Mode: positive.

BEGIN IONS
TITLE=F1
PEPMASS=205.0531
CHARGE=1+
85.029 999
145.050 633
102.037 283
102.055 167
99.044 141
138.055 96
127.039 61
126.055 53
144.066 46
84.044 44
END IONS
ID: Ion formula C8H13O4S+; adduct and structure open. Another ion of the same compound would help confirm this. Confidence 0.95. Eluted at 23 s.

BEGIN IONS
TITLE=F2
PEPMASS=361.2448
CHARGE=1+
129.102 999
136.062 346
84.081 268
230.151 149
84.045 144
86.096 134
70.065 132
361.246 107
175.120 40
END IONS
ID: Likely formula C16H32N4O5 ([M+H]+, ion C16H33N4O5+). Likely class: Polypeptides. Confidence 0.94. Eluted at 28 s.
Candidates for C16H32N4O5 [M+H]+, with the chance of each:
Thr-Lys-Leu, CC(C)CC(NC(=O)C(CCCCN)NC(=O)C(N)C(C)O)C(=O)O (0.27)
Thr-Lys-Ile, CCC(C)C(NC(=O)C(CCCCN)NC(=O)C(N)C(C)O)C(=O)O (0.05)
none of these (0.68)

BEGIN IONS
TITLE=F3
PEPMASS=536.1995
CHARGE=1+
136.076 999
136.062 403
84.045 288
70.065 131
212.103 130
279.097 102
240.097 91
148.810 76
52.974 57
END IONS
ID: Ion formula C23H30N5O10+; adduct and structure open. Likely class: Polypeptides. Confidence 0.94. Eluted at 139 s.

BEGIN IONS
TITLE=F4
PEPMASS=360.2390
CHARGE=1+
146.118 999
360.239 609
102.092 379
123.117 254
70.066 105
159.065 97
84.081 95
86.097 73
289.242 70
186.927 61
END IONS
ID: Likely formula C18H33NO6 ([M+H]+, ion C18H34NO6+). Confidence 0.95. Eluted at 143 s.
Candidates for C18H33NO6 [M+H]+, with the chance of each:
COC(=O)CCC(=O)OC1CC(C)(C)N(OCC(C)(C)O)C(C)(C)C1 (0.04)
CC(C)(O)CON1C(C)(C)CC(OC(=O)CCCC(=O)O)CC1(C)C (0.03)
CC1(C)CC(O)CC(C)(C)N1CCOCCOC(=O)CCCC(=O)O (in silico) (0.03)
none of these (0.90)

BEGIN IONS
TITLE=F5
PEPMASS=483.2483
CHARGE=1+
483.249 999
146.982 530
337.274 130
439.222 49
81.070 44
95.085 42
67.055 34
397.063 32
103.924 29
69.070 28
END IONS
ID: Ion formula C23H41NaO7P+; adduct and structure open. Another ion of the same compound would help confirm this. Confidence 0.93. Eluted at 362 s.

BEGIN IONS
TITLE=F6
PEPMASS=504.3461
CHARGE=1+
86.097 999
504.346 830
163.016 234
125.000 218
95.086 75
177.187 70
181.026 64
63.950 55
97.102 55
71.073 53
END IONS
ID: Ion formula C26H51NO6P+; adduct and structure open. Likely class: Glycerophospholipids. Confidence 0.98. Eluted at 387 s.

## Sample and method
Organism: Mus musculus
Mass spectrometer: Q Exactive
Extract: methanol-water (1:1)
Method: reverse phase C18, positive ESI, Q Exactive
Title: ABX 3D Mouse Plates 1-16
